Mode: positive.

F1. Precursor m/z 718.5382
Large (over 40%) at m/z 57.071 [C4H9+] / 95.086 [C7H11+] / 577.518 [C37H69O4+ (loss of C2H8NO4P)].
Medium (10 to 40%) at m/z 55.055 [C4H7+] / 67.055 [C5H7+] / 69.070 [C5H9+] / 71.086 [C5H11+] / 81.070 [C6H9+] / 83.086 [C6H11+] / 85.102 [C6H13+] / 97.102 [C7H13+] / 109.102 [C8H13+] / 123.117 [C9H15+].
Small (up to 10%) at m/z 135.117 [C10H15+].
Annotation: Fragments are those of a phosphatidylethanolamine. Mass fits PE 34:1, C39H76NO8P, as [M+H]+. Retention time: 8.1 min.

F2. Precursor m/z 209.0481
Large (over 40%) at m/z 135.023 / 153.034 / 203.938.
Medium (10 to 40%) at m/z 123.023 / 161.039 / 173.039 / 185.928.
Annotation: No confident match or formula. Retention time: 9.4 min.

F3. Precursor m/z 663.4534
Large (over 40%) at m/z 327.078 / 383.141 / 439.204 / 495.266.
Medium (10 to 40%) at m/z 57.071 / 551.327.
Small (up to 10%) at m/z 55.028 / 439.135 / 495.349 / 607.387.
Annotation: Unknown. Retention time: 6.4 min.

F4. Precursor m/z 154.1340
Large (over 40%) at m/z 57.045 [C2H5N2+ (loss of C6H11N)] / 98.072 [C4H8N3+ (loss of C4H8)].
Medium (10 to 40%) at m/z 57.071 [C4H9+ (loss of C4H7N3)] / 72.045.
Small (up to 10%) at m/z 56.077 / 71.061 [C3H7N2+ (loss of C5H9N)] / 81.045 [C4H5N2+ (loss of C4H11N)] / 98.097 [C6H12N+ (loss of C2H4N2)] / 111.091 [C6H11N2+ (loss of C2H5N)] / 112.087 [C5H10N3+ (loss of C3H6)] / 112.950 / 117.985 / 136.086 / 154.133 [C8H16N3+ precursor].
Annotation: Ion C8H16N3+, likely [M+H]+ of C8H15N3; structure open. Retention time: 6.7 min.

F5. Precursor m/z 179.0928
Large (over 40%) at m/z 137.082 [C6H9N4+ (loss of C2H2O)].
Medium (10 to 40%) at m/z 56.014 [C2H2NO+ (loss of C6H9N3)] / 95.061 [C5H7N2+ (loss of C3H4N2O)] / 97.040 [C4H5N2O+ (loss of C4H6N2)] / 179.091 [C8H11N4O+ precursor].
Small (up to 10%) at m/z 61.994 / 68.050 [C4H6N+ (loss of C4H5N3O)] / 96.056 [C4H6N3+ (loss of C4H5NO)] / 105.954 / 161.082.
Annotation: Ion formula C8H11N4O+; adduct and structure open. Retention time: 7.3 min.

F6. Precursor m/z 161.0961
Large (over 40%) at m/z 133.065 [C9H9O+ (loss of C2H4)] / 161.096 [C11H13O+ precursor].
Medium (10 to 40%) at m/z 88.022 / 91.054 [C7H7+ (loss of C4H6O)].
Small (up to 10%) at m/z 50.075 / 84.987 / 93.044 / 105.070 [C8H9+ (loss of C3H4O)] / 119.086 [C9H11+ (loss of C2H2O)] / 133.101 [C10H13+ (loss of CO)].
Annotation: Ion formula C11H13O+; adduct and structure open. Retention time: 9.9 min.
Possible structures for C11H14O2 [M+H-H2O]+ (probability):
3-(4-ethylphenyl)propanoic Acid, CCc1ccc(CCC(=O)O)cc1, p=0.06
Ethyl 3-phenylpropionate, CCOC(=O)CCc1ccccc1, p=0.06
not listed, p=0.88

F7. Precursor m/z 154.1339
Large (over 40%) at m/z 57.045 [C2H5N2+ (loss of C6H11N)] / 98.072 [C4H8N3+ (loss of C4H8)].
Medium (10 to 40%) at m/z 57.071 [C4H9+ (loss of C4H7N3)] / 81.045 [C4H5N2+ (loss of C4H11N)].
Small (up to 10%) at m/z 71.061 [C3H7N2+ (loss of C5H9N)] / 72.045 / 112.087 [C5H10N3+ (loss of C3H6)] / 136.087.
Annotation: Ion C8H16N3+, likely [M+H]+ of C8H15N3; structure open. Retention time: 7.3 min.

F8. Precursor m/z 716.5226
Large (over 40%) at m/z 69.070 [C5H9+] / 81.070 [C6H9+] / 95.086 [C7H11+] / 575.504 [C37H67O4+ (loss of C2H8NO4P)].
Medium (10 to 40%) at m/z 55.055 [C4H7+] / 57.071 [C4H9+] / 67.055 [C5H7+] / 83.086 [C6H11+] / 93.070 [C7H9+] / 97.102 [C7H13+] / 109.101 [C8H13+] / 121.102 [C9H13+] / 135.117 [C10H15+] / 149.132 [C11H17+].
Annotation: phosphatidylethanolamine; PE 34:2; C39H74NO8P; [M+H]+. Retention time: 8.0 min.

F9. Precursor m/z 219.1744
Large (over 40%) at m/z 219.174 [C15H23O+ precursor].
Medium (10 to 40%) at m/z 194.944 / 203.143 [C14H19O+ (loss of CH4)].
Small (up to 10%) at m/z 97.066 [C6H9O+ (loss of C9H14)] / 195.941.
Annotation: Ion formula C15H23O+; adduct and structure open. Retention time: 9.9 min.

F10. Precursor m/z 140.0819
Large (over 40%) at m/z 98.072 [C4H8N3+ (loss of C2H2O)] / 122.071 [C6H8N3+ (loss of H2O)].
Medium (10 to 40%) at m/z 58.029 [C2H4NO+ (loss of C4H6N2)] / 99.056 [C4H7N2O+ (loss of C2H3N)] / 116.972 / 140.082 [C6H10N3O+ precursor].
Small (up to 10%) at m/z 57.045 [C2H5N2+ (loss of C4H5NO)] / 57.935 / 71.061 [C3H7N2+ (loss of C3H3NO)] / 116.963 / 123.056.
Annotation: Ion C6H10N3O+, likely [M+H]+ of C6H9N3O; structure open. Retention time: 7.0 min.

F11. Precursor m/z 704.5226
Large (over 40%) at m/z 69.071 [C5H9+] / 71.086 [C5H11+] / 81.070 [C6H9+] / 95.086 [C7H11+] / 563.502.
Medium (10 to 40%) at m/z 55.055 [C4H7+] / 57.071 [C4H9+] / 67.055 [C5H7+] / 83.086 [C6H11+] / 85.102 [C6H13+] / 97.102 [C7H13+] / 109.102 [C8H13+] / 121.102 [C9H13+] / 135.117 [C10H15+].
Annotation: PE 33:1, C38H74NO8P, [M+H]+; phosphatidylethanolamine by its class-specific fragments. Retention time: 8.1 min.

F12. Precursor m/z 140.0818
Large (over 40%) at m/z 98.072 [C4H8N3+ (loss of C2H2O)] / 122.071 [C6H8N3+ (loss of H2O)].
Medium (10 to 40%) at m/z 57.935 / 58.029 [C2H4NO+ (loss of C4H6N2)] / 99.055 [C4H7N2O+ (loss of C2H3N)] / 116.972 / 140.082 [C6H10N3O+ precursor].
Small (up to 10%) at m/z 57.045 [C2H5N2+ (loss of C4H5NO)] / 71.061 [C3H7N2+ (loss of C3H3NO)] / 95.061 [C5H7N2+ (loss of CH3NO)].
Annotation: Ion C6H10N3O+, likely [M+H]+ of C6H9N3O; structure open. Retention time: 6.6 min.

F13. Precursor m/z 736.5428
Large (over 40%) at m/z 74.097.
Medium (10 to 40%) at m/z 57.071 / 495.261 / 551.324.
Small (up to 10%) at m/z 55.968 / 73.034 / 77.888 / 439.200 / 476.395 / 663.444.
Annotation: Unassigned. Retention time: 7.0 min.

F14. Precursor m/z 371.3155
Large (over 40%) at m/z 71.086 [C5H11+] / 101.060 [C5H9O2+] / 111.044 [C6H7O2+] / 129.055 [C6H9O3+] / 147.065 [C6H11O4+].
Medium (10 to 40%) at m/z 55.055 [C4H7+] / 57.071 [C4H9+ from *CCCC] / 83.050 [C5H7O+].
Annotation: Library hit: Di(2-ethylhexyl) adipate; C22H42O4; [M+H]+; CCCCC(CC)COC(=O)CCCCC(=O)OCC(CC)CCCC. Retention time: 6.3 min.

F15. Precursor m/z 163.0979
Large (over 40%) at m/z 54.035 [C3H4N+ (loss of C5H7N3)] / 81.045 [C4H5N2+ (loss of C4H6N2)].
Medium (10 to 40%) at m/z 122.072 [C6H8N3+ (loss of C2H3N)] / 140.082 / 163.098 [C8H11N4+ precursor].
Small (up to 10%) at m/z 82.053 / 95.061 / 123.079 / 136.087 [C7H10N3+ (loss of HCN)].
Annotation: Ion formula C8H11N4+; adduct and structure open. Retention time: 6.8 min.

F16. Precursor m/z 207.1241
Large (over 40%) at m/z 115.964 / 165.114 [C8H13N4+ (loss of C2H2O)].
Medium (10 to 40%) at m/z 83.061 [C4H7N2+ (loss of C6H8N2O)] / 124.087 [C6H10N3+ (loss of C4H5NO)] / 133.975 / 148.087 [C8H10N3+ (loss of C2H5NO)] / 166.098 [C8H12N3O+ (loss of C2H3N)] / 207.124 [C10H15N4O+ precursor].
Small (up to 10%) at m/z 66.034 [C4H4N+ (loss of C6H11N3O)] / 80.948 / 84.045 [C4H6NO+ (loss of C6H9N3)] / 116.972 / 166.114 / 184.002.
Annotation: Ion formula C10H15N4O+; adduct and structure open. Retention time: 8.0 min.

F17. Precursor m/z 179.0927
Large (over 40%) at m/z 137.082 [C6H9N4+ (loss of C2H2O)].
Medium (10 to 40%) at m/z 95.061 [C5H7N2+ (loss of C3H4N2O)] / 179.093 [C8H11N4O+ precursor].
Small (up to 10%) at m/z 56.014 [C2H2NO+ (loss of C6H9N3)] / 68.050 / 96.056 [C4H6N3+ (loss of C4H5NO)] / 97.040 [C4H5N2O+ (loss of C4H6N2)] / 110.071 / 120.055 [C6H6N3+ (loss of C2H5NO)] / 147.167 / 170.996.
Annotation: Ion C8H11N4O+, likely [M+H]+ of C8H10N4O; structure open. Retention time: 6.4 min.

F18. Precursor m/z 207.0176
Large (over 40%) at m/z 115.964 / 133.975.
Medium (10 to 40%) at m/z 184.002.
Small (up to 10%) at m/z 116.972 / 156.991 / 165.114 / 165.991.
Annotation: Unassigned. Retention time: 8.1 min.

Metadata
Organism or sample type: Escherichia coli
Instrument: Q Exactive HF
Study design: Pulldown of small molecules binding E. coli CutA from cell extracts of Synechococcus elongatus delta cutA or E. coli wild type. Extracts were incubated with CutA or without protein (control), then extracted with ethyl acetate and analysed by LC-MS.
Sample metadata: treatment: incubated with E. coli CutA; genotype: wild type; material: cell extract; strain: BW25113; extract: ethyl acetate, resuspended in 50% methanol
Study: V28 4 Cell Extracts of Synechococcus delta cutA and E. coli BW25113 WT after incubation with E. coli CutA
